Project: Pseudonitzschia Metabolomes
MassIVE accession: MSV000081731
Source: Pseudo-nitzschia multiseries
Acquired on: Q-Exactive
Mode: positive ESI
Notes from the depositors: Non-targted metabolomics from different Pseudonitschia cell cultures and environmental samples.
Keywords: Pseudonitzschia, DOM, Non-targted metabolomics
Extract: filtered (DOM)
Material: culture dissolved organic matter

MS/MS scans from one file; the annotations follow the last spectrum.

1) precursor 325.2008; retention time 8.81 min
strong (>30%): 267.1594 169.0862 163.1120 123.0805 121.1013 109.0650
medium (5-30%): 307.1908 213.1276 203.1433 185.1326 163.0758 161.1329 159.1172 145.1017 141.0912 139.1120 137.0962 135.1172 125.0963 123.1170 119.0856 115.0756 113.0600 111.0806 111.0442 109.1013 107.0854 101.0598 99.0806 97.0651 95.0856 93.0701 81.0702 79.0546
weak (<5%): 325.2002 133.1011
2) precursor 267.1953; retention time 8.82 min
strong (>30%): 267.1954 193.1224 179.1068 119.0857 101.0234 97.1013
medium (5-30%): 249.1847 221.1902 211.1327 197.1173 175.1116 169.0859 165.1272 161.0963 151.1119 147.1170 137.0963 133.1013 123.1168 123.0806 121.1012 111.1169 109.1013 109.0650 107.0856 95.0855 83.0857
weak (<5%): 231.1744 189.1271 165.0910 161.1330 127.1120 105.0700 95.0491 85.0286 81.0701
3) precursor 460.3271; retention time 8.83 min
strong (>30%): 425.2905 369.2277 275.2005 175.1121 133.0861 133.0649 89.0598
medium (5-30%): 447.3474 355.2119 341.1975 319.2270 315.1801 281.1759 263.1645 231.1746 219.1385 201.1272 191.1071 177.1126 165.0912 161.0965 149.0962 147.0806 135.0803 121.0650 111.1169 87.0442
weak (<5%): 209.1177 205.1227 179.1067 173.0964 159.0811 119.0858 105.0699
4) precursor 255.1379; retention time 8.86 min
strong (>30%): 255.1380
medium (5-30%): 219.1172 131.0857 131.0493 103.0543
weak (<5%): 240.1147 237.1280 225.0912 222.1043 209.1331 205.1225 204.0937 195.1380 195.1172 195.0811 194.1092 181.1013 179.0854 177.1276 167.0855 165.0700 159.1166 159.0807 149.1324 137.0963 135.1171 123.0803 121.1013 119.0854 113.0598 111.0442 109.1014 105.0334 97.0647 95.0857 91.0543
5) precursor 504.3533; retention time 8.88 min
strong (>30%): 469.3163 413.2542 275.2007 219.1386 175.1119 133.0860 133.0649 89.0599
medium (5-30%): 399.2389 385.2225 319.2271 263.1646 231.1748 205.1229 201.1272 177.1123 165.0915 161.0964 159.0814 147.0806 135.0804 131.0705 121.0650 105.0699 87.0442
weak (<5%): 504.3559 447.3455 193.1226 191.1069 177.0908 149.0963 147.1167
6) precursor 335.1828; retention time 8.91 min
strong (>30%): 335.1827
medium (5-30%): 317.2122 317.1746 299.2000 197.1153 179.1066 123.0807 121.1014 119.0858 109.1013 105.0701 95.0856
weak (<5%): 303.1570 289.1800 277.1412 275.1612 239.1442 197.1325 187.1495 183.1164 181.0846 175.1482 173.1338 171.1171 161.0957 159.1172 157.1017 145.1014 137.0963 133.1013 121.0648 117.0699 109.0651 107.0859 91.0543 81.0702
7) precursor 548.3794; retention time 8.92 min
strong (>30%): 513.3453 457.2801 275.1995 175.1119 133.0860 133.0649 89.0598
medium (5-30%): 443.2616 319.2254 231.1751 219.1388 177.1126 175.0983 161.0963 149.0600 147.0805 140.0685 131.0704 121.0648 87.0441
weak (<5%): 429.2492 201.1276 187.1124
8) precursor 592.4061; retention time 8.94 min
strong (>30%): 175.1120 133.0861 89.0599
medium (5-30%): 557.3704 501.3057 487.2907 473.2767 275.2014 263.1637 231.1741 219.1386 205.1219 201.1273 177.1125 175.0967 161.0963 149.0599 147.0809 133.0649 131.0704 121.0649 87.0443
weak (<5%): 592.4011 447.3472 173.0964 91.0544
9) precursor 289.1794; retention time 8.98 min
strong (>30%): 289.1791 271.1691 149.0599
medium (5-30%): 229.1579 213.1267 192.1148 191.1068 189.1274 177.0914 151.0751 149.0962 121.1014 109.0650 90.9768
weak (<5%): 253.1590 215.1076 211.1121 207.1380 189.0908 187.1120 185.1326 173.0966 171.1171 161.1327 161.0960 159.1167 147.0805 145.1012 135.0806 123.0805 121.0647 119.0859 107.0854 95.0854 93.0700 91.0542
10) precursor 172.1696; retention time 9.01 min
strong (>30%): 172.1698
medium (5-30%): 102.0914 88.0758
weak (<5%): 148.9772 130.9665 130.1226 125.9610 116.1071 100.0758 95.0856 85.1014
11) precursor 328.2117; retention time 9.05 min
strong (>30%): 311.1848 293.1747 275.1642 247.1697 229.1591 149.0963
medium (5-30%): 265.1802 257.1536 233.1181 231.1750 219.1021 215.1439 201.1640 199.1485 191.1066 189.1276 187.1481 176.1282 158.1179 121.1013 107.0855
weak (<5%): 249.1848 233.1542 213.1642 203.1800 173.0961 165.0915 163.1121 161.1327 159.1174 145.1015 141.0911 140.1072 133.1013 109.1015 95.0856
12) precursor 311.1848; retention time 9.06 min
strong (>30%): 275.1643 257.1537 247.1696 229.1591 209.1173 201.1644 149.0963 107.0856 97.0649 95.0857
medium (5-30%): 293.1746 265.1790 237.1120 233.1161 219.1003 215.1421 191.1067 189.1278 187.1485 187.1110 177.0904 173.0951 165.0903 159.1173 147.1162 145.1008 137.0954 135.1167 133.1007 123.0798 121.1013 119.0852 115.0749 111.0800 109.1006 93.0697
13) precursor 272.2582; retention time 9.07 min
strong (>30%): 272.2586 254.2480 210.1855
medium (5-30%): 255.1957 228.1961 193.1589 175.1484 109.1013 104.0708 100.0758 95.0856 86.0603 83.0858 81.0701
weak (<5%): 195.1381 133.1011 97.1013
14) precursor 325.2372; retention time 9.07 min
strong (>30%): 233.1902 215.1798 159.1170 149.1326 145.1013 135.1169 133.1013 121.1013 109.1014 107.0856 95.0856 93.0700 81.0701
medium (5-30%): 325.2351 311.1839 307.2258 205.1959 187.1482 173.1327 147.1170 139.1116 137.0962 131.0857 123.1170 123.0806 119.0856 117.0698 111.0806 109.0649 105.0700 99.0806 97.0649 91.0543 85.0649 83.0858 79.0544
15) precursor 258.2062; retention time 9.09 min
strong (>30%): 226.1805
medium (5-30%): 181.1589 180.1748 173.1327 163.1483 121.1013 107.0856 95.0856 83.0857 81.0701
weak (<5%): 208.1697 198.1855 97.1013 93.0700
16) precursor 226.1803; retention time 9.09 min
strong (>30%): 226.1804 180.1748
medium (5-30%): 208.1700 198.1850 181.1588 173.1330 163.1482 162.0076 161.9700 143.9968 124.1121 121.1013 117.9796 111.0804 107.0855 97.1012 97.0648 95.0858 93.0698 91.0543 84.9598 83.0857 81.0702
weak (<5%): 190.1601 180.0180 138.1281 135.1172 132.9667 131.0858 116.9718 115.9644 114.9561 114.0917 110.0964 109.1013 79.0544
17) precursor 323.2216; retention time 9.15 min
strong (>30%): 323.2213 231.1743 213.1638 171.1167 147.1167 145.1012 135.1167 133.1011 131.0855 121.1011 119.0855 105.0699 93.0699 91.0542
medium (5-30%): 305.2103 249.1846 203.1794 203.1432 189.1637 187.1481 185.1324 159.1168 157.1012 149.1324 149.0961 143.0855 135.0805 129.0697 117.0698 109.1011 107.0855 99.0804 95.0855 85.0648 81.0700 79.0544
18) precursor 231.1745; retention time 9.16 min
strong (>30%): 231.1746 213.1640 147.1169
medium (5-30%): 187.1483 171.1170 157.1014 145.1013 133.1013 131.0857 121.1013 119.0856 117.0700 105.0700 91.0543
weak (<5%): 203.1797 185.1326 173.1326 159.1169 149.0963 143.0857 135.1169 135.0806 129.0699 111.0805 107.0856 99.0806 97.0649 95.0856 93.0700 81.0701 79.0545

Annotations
1 (325.2008): The ion is C18H29O5+.
Peak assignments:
m/z 79.0546 C6H7+
m/z 81.0702 C6H9+
m/z 93.0701 C7H9+
m/z 95.0856 C7H11+
m/z 97.0651 C6H9O+
m/z 99.0806 C6H11O+
m/z 101.0598 C5H9O2+
m/z 107.0854 C8H11+
m/z 109.0650 C7H9O+
m/z 109.1013 C8H13+
m/z 111.0442 C6H7O2+
m/z 111.0806 C7H11O+
m/z 113.0600 C6H9O2+
m/z 115.0756 C6H11O2+
m/z 119.0856 C9H11+
m/z 121.1013 C9H13+
m/z 123.0805 C8H11O+
m/z 123.1170 C9H15+
m/z 125.0963 C8H13O+
m/z 135.1172 C10H15+
m/z 137.0962 C9H13O+
m/z 139.1120 C9H15O+
m/z 141.0912 C8H13O2+
m/z 145.1017 C11H13+
m/z 159.1172 C12H15+
m/z 161.1329 C12H17+
m/z 163.0758 C10H11O2+
m/z 163.1120 C11H15O+
m/z 169.0862 C9H13O3+
m/z 203.1433 C14H19O+
m/z 213.1276 C15H17O+
m/z 267.1594 C15H23O4+ (loss of C3H6O)
m/z 307.1908 C18H27O4+ (loss of H2O)
m/z 325.2002 precursor
2 (267.1953): The ion is C16H27O3+.
Peak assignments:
m/z 81.0701 C6H9+
m/z 83.0857 C6H11+
m/z 85.0286 C4H5O2+
m/z 95.0491 C6H7O+
m/z 95.0855 C7H11+
m/z 97.1013 C7H13+
m/z 101.0234 C4H5O3+
m/z 105.0700 C8H9+
m/z 107.0856 C8H11+
m/z 109.0650 C7H9O+
m/z 109.1013 C8H13+
m/z 111.1169 C8H15+
m/z 119.0857 C9H11+
m/z 121.1012 C9H13+
m/z 123.0806 C8H11O+
m/z 123.1168 C9H15+
m/z 127.1120 C8H15O+
m/z 133.1013 C10H13+
m/z 137.0963 C9H13O+
m/z 147.1170 C11H15+
m/z 151.1119 C10H15O+
m/z 161.1330 C12H17+
m/z 165.0910 C10H13O2+
m/z 165.1272 C11H17O+
m/z 169.0859 C9H13O3+ (loss of C7H14)
m/z 179.1068 C11H15O2+ (loss of C5H12O)
m/z 189.1271 C13H17O+ (loss of C3H10O2)
m/z 193.1224 C12H17O2+ (loss of C4H10O)
m/z 197.1173 C11H17O3+ (loss of C5H10)
m/z 211.1327 C12H19O3+ (loss of C4H8)
m/z 221.1902 C15H25O+ (loss of CH2O2)
m/z 231.1744 C16H23O+ (loss of 2 H2O)
m/z 249.1847 C16H25O2+ (loss of H2O)
m/z 267.1954 precursor
3 (460.3271): Ion C24H46NO7+, likely [M+NH4]+ of C24H42O7; structure open.
Peak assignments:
m/z 87.0442 C4H7O2+
m/z 105.0699 C8H9+
m/z 111.1169 C8H15+
m/z 121.0650 C8H9O+
m/z 133.0649 C9H9O+
m/z 135.0803 C9H11O+
m/z 147.0806 C10H11O+
m/z 149.0962 C10H13O+
m/z 161.0965 C11H13O+
m/z 165.0912 C10H13O2+
m/z 173.0964 C12H13O+
m/z 175.1121 C12H15O+
m/z 179.1067 C11H15O2+
m/z 191.1071 C12H15O2+
m/z 201.1272 C14H17O+
m/z 205.1227 C13H17O2+
m/z 209.1177 C12H17O3+
m/z 219.1385 C14H19O2+
m/z 231.1746 C16H23O+
m/z 315.1801 C16H27O6+
m/z 425.2905 C24H41O6+ (loss of H2O + NH3)
4 (255.1379): The ion is C17H19O2+.
Peak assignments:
m/z 91.0543 C7H7+
m/z 95.0857 C7H11+
m/z 97.0647 C6H9O+
m/z 103.0543 C8H7+
m/z 105.0334 C7H5O+
m/z 109.1014 C8H13+
m/z 111.0442 C6H7O2+
m/z 113.0598 C6H9O2+
m/z 119.0854 C9H11+
m/z 121.1013 C9H13+
m/z 123.0803 C8H11O+
m/z 131.0493 C9H7O+
m/z 131.0857 C10H11+
m/z 135.1171 C10H15+
m/z 137.0963 C9H13O+
m/z 159.0807 C11H11O+ (loss of C6H8O)
m/z 159.1166 C12H15+ (loss of C5H4O2)
m/z 165.0700 C13H9+ (loss of C4H10O2)
m/z 167.0855 C13H11+ (loss of C4H8O2)
m/z 179.0854 C14H11+ (loss of C3H8O2)
m/z 181.1013 C14H13+ (loss of C3H6O2)
m/z 194.1092 C15H14+•
m/z 195.0811 C14H11O+ (loss of C3H8O)
m/z 195.1172 C15H15+ (loss of C2H4O2)
m/z 204.0937 C16H12+•
m/z 205.1225 C13H17O2+ (loss of C4H2)
m/z 209.1331 C16H17+ (loss of CH2O2)
m/z 219.1172 C17H15+ (loss of 2 H2O)
m/z 222.1043 C16H14O+•
m/z 225.0912 C15H13O2+ (loss of C2H6)
m/z 237.1280 C17H17O+ (loss of H2O)
m/z 240.1147 C16H16O2+•
m/z 255.1380 precursor
5 (504.3533): Ion C26H50NO8+, likely [M+NH4]+ of C26H46O8; structure open.
Peak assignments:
m/z 87.0442 C4H7O2+
m/z 89.0599 C4H9O2+
m/z 105.0699 C8H9+
m/z 121.0650 C8H9O+
m/z 131.0705 C6H11O3+
m/z 133.0649 C9H9O+
m/z 133.0860 C6H13O3+
m/z 135.0804 C9H11O+
m/z 147.0806 C10H11O+
m/z 149.0963 C10H13O+
m/z 159.0814 C11H11O+
m/z 161.0964 C11H13O+
m/z 165.0915 C10H13O2+
m/z 175.1119 C12H15O+
m/z 177.1123 C8H17O4+
m/z 201.1272 C14H17O+
m/z 205.1229 C13H17O2+
m/z 219.1386 C14H19O2+
m/z 231.1748 C16H23O+
m/z 263.1646 C16H23O3+
m/z 275.2007 C18H27O2+
m/z 469.3163 C26H45O7+ (loss of H2O + NH3)
m/z 504.3559 precursor
6 (335.1828): Ion C17H28NaO5+, likely [M+Na]+ of C17H28O5; structure open.
Peak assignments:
m/z 81.0702 C6H9+
m/z 91.0543 C7H7+
m/z 95.0856 C7H11+
m/z 105.0701 C8H9+
m/z 107.0859 C8H11+
m/z 109.0651 C7H9O+
m/z 109.1013 C8H13+
m/z 117.0699 C9H9+
m/z 119.0858 C9H11+
m/z 121.0648 C8H9O+
m/z 121.1014 C9H13+
m/z 123.0807 C8H11O+
m/z 133.1013 C10H13+
m/z 137.0963 C9H13O+
m/z 145.1014 C11H13+
m/z 157.1017 C12H13+
m/z 159.1172 C12H15+
m/z 161.0957 C11H13O+
m/z 171.1171 C13H15+
m/z 175.1482 C13H19+
m/z 179.1066 C11H15O2+
m/z 181.0846 C8H14NaO3+
m/z 183.1164 C14H15+
m/z 197.1153 C9H18NaO3+
m/z 197.1325 C15H17+
m/z 239.1442 C17H19O+ (loss of H9NaO4)
m/z 275.1612 C15H24NaO3+ (loss of C2H4O2)
m/z 277.1412 C14H22NaO4+ (loss of C3H6O)
m/z 303.1570 C16H24NaO4+ (loss of CH4O)
m/z 335.1827 precursor
7 (548.3794): Ion C28H54NO9+, likely [M+NH4]+ of C28H50O9; structure open.
Peak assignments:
m/z 87.0441 C4H7O2+
m/z 89.0598 C4H9O2+
m/z 121.0648 C8H9O+
m/z 131.0704 C6H11O3+
m/z 133.0649 C9H9O+
m/z 133.0860 C6H13O3+
m/z 147.0805 C10H11O+
m/z 149.0600 C9H9O2+
m/z 161.0963 C11H13O+
m/z 175.1119 C12H15O+
m/z 177.1126 C8H17O4+
m/z 219.1388 C14H19O2+
m/z 231.1751 C16H23O+
8 (592.4061): Ion C30H58NO10+, likely [M+NH4]+ of C30H54O10; structure open.
Peak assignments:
m/z 87.0443 C4H7O2+
m/z 89.0599 C4H9O2+
m/z 121.0649 C8H9O+
m/z 131.0704 C6H11O3+
m/z 133.0649 C9H9O+
m/z 133.0861 C6H13O3+
m/z 147.0809 C10H11O+
m/z 149.0599 C9H9O2+
m/z 161.0963 C11H13O+
m/z 175.0967 C8H15O4+
m/z 175.1120 C12H15O+
m/z 177.1125 C8H17O4+
m/z 201.1273 C14H17O+
m/z 205.1219 C13H17O2+
m/z 219.1386 C14H19O2+
m/z 231.1741 C16H23O+
m/z 263.1637 C16H23O3+
m/z 275.2014 C18H27O2+
m/z 557.3704 C30H53O9+ (loss of H2O + NH3)
m/z 592.4011 precursor
9 (289.1794): The ion is C18H25O3+.
Peak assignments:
m/z 93.0700 C7H9+
m/z 95.0854 C7H11+
m/z 107.0854 C8H11+
m/z 109.0650 C7H9O+
m/z 121.0647 C8H9O+
m/z 121.1014 C9H13+
m/z 123.0805 C8H11O+
m/z 135.0806 C9H11O+
m/z 145.1012 C11H13+
m/z 147.0805 C10H11O+
m/z 149.0599 C9H9O2+
m/z 149.0962 C10H13O+
m/z 151.0751 C9H11O2+
m/z 159.1167 C12H15+
m/z 173.0966 C12H13O+
m/z 177.0914 C11H13O2+
m/z 187.1120 C13H15O+
m/z 189.1274 C13H17O+
m/z 191.1068 C12H15O2+ (loss of C6H10O)
m/z 213.1267 C15H17O+ (loss of C3H8O2)
m/z 271.1691 C18H23O2+ (loss of H2O)
m/z 289.1791 precursor
10 (172.1696): Ion C10H22NO+, likely [M+H]+ of C10H21NO; structure open.
Candidates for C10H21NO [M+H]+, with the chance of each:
Decanamide, CCCCCCCCCC(N)=O (0.12)
N,N-Dimethyloctanamide, CCCCCCCC(=O)N(C)C (0.07)
something else (0.81)
Peak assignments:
m/z 85.1014 C6H13+ (loss of C4H9NO)
m/z 88.0758 C4H10NO+ (loss of C6H12)
m/z 100.0758 C5H10NO+ (loss of C5H12)
m/z 102.0914 C5H12NO+ (loss of C5H10)
m/z 116.1071 C6H14NO+ (loss of C4H8)
m/z 172.1698 precursor
11 (328.2117): The ion is C17H30NO5+.
Peak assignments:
m/z 107.0855 C8H11+
m/z 109.1015 C8H13+
m/z 121.1013 C9H13+
m/z 133.1013 C10H13+
m/z 145.1015 C11H13+
m/z 149.0963 C10H13O+
m/z 158.1179 C8H16NO2+
m/z 159.1174 C12H15+
m/z 161.1327 C12H17+
m/z 165.0915 C10H13O2+
m/z 176.1282 C8H18NO3+
m/z 187.1481 C14H19+
m/z 199.1485 C15H19+
m/z 201.1640 C15H21+
m/z 203.1800 C15H23+
m/z 215.1439 C15H19O+
m/z 229.1591 C16H21O+ (loss of CH9NO4)
m/z 231.1750 C16H23O+ (loss of CH7NO4)
m/z 233.1181 C14H17O3+ (loss of C3H13NO2)
m/z 247.1697 C16H23O2+ (loss of CH7NO3)
m/z 249.1848 C16H25O2+ (loss of CH5NO3)
m/z 257.1536 C17H21O2+ (loss of H9NO3)
m/z 265.1802 C16H25O3+ (loss of CH5NO2)
m/z 275.1642 C17H23O3+ (loss of 2 H2O + NH3)
m/z 293.1747 C17H25O4+ (loss of H2O + NH3)
m/z 311.1848 C17H27O5+ (loss of NH3)
12 (311.1848): The ion is C17H27O5+. Co-elutes with 11, which gives this ion as a fragment: possibly formed in the source.
Peak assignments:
m/z 93.0697 C7H9+
m/z 95.0857 C7H11+
m/z 97.0649 C6H9O+
m/z 107.0856 C8H11+
m/z 109.1006 C8H13+
m/z 111.0800 C7H11O+
m/z 115.0749 C6H11O2+
m/z 119.0852 C9H11+
m/z 121.1013 C9H13+
m/z 123.0798 C8H11O+
m/z 133.1007 C10H13+
m/z 135.1167 C10H15+
m/z 137.0954 C9H13O+
m/z 145.1008 C11H13+
m/z 147.1162 C11H15+
m/z 149.0963 C10H13O+
m/z 159.1173 C12H15+
m/z 165.0903 C10H13O2+
m/z 177.0904 C11H13O2+
m/z 187.1485 C14H19+
m/z 189.1278 C13H17O+
m/z 191.1067 C12H15O2+
m/z 201.1644 C15H21+
m/z 209.1173 C12H17O3+
m/z 229.1591 C16H21O+ (loss of CH6O4)
m/z 237.1120 C13H17O4+ (loss of C4H10O)
m/z 247.1696 C16H23O2+ (loss of CH2O2 + H2O)
m/z 257.1537 C17H21O2+ (loss of 3 H2O)
m/z 275.1643 C17H23O3+ (loss of 2 H2O)
m/z 293.1746 C17H25O4+ (loss of H2O)
13 (272.2582): The ion is C16H34NO2+.
Peak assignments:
m/z 81.0701 C6H9+
m/z 83.0858 C6H11+
m/z 86.0603 C4H8NO+
m/z 95.0856 C7H11+
m/z 97.1013 C7H13+
m/z 100.0758 C5H10NO+
m/z 104.0708 C4H10NO2+
m/z 109.1013 C8H13+
m/z 210.1855 C13H24NO+ (loss of C3H10O)
m/z 228.1961 C13H26NO2+ (loss of C3H8)
m/z 254.2480 C16H32NO+ (loss of H2O)
m/z 272.2586 precursor
14 (325.2372): The ion is C19H33O4+.
Peak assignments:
m/z 79.0544 C6H7+
m/z 81.0701 C6H9+
m/z 83.0858 C6H11+
m/z 85.0649 C5H9O+
m/z 91.0543 C7H7+
m/z 93.0700 C7H9+
m/z 95.0856 C7H11+
m/z 97.0649 C6H9O+
m/z 99.0806 C6H11O+
m/z 105.0700 C8H9+
m/z 107.0856 C8H11+
m/z 109.0649 C7H9O+
m/z 109.1014 C8H13+
m/z 111.0806 C7H11O+
m/z 117.0698 C9H9+
m/z 119.0856 C9H11+
m/z 121.1013 C9H13+
m/z 123.0806 C8H11O+
m/z 123.1170 C9H15+
m/z 131.0857 C10H11+
m/z 133.1013 C10H13+
m/z 135.1169 C10H15+
m/z 137.0962 C9H13O+
m/z 139.1116 C9H15O+
m/z 145.1013 C11H13+
m/z 147.1170 C11H15+
m/z 149.1326 C11H17+
m/z 159.1170 C12H15+
m/z 173.1327 C13H17+
m/z 205.1959 C15H25+
m/z 215.1798 C16H23+
m/z 233.1902 C16H25O+ (loss of C3H8O3)
m/z 325.2351 precursor
15 (258.2062): The ion is C14H28NO3+. Class: Fatty Acyls.
Peak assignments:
m/z 81.0701 C6H9+
m/z 83.0857 C6H11+
m/z 95.0856 C7H11+
m/z 97.1013 C7H13+
m/z 107.0856 C8H11+
m/z 121.1013 C9H13+
m/z 163.1483 C12H19+ (loss of C2H9NO3)
m/z 173.1327 C13H17+ (loss of CH11NO3)
m/z 180.1748 C12H22N+ (loss of C2H6O3)
m/z 181.1589 C12H21O+ (loss of C2H7NO2)
m/z 208.1697 C13H22NO+ (loss of CH6O2)
m/z 226.1805 C13H24NO2+ (loss of CH4O)
16 (226.1803): The ion is C13H24NO2+.
Candidates, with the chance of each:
13-amino-13-oxotridecanoic acid, NC(=O)CCCCCCCCCCCC(=O)O as [M+H-H2O]+ (in silico) (0.09)
azacyclotetradecane-2,14-dione, O=C1CCCCCCCCCCCC(=O)N1 as [M+H]+ (0.05)
something else (0.86)
Peak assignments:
m/z 79.0544 C6H7+
m/z 81.0702 C6H9+
m/z 83.0857 C6H11+
m/z 91.0543 C7H7+
m/z 93.0698 C7H9+
m/z 95.0858 C7H11+
m/z 97.0648 C6H9O+
m/z 97.1012 C7H13+
m/z 107.0855 C8H11+
m/z 110.0964 C7H12N+
m/z 111.0804 C7H11O+
m/z 114.0917 C6H12NO+
m/z 121.1013 C9H13+
m/z 124.1121 C8H14N+
m/z 135.1172 C10H15+ (loss of C3H9NO2)
m/z 138.1281 C9H16N+ (loss of C4H8O2)
m/z 163.1482 C12H19+ (loss of CH5NO2)
m/z 173.1330 C13H17+ (loss of 2 H2O + NH3)
m/z 180.1748 C12H22N+ (loss of CH2O2)
m/z 181.1588 C12H21O+ (loss of CH3NO)
m/z 198.1850 C12H24NO+ (loss of CO)
m/z 208.1700 C13H22NO+ (loss of H2O)
m/z 226.1804 precursor
17 (323.2216): Level 3: related to the [M+H]+ ion of Dihydrotestosterone, CC12CCC3C(CCC4CC(=O)CCC43C)C1CCC2O, with +O2 (+31.9898 Da). Likely C19H30O4, observed as [M+H]+. The formula is firmer than the structure.
Peak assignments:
m/z 79.0544 C6H7+
m/z 81.0700 C6H9+
m/z 85.0648 C5H9O+
m/z 91.0542 C7H7+
m/z 93.0699 C7H9+
m/z 95.0855 C7H11+
m/z 99.0804 C6H11O+
m/z 105.0699 C8H9+
m/z 107.0855 C8H11+
m/z 109.1011 C8H13+
m/z 117.0698 C9H9+
m/z 119.0855 C9H11+
m/z 121.1011 C9H13+
m/z 129.0697 C10H9+
m/z 131.0855 C10H11+
m/z 133.1011 C10H13+
m/z 135.1167 C10H15+
m/z 143.0855 C11H11+
m/z 145.1012 C11H13+
m/z 147.1167 C11H15+
m/z 149.1324 C11H17+
m/z 157.1012 C12H13+
m/z 159.1168 C12H15+
m/z 171.1167 C13H15+
m/z 187.1481 C14H19+
m/z 189.1637 C14H21+
m/z 203.1794 C15H23+
m/z 213.1638 C16H21+
m/z 323.2213 precursor
18 (231.1745): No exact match. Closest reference: 5-hydroxyculmorin, CC1(C)C(O)CCC2(C)C3C(O)CC2(C)C(O)C31 ([M+H-2H2O]+ 219.1743), shifted by +12.0000 (+C). Ion formula C16H23O+. Treat the relationship as a lead only. May be an in-source fragment of 17.
Peak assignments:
m/z 79.0545 C6H7+
m/z 81.0701 C6H9+
m/z 91.0543 C7H7+
m/z 93.0700 C7H9+
m/z 95.0856 C7H11+
m/z 97.0649 C6H9O+
m/z 99.0806 C6H11O+
m/z 105.0700 C8H9+
m/z 107.0856 C8H11+
m/z 111.0805 C7H11O+
m/z 117.0700 C9H9+
m/z 119.0856 C9H11+
m/z 121.1013 C9H13+
m/z 129.0699 C10H9+
m/z 131.0857 C10H11+
m/z 133.1013 C10H13+ (loss of C6H10O)
m/z 135.0806 C9H11O+ (loss of C7H12)
m/z 135.1169 C10H15+ (loss of C6H8O)
m/z 143.0857 C11H11+ (loss of C5H12O)
m/z 145.1013 C11H13+ (loss of C5H10O)
m/z 147.1169 C11H15+ (loss of C5H8O)
m/z 149.0963 C10H13O+ (loss of C6H10)
m/z 157.1014 C12H13+ (loss of C4H10O)
m/z 159.1169 C12H15+ (loss of C4H8O)
m/z 171.1170 C13H15+ (loss of C3H8O)
m/z 173.1326 C13H17+ (loss of C3H6O)
m/z 185.1326 C14H17+ (loss of C2H6O)
m/z 187.1483 C14H19+ (loss of C2H4O)
m/z 203.1797 C15H23+ (loss of CO)
m/z 213.1640 C16H21+ (loss of H2O)
m/z 231.1746 precursor
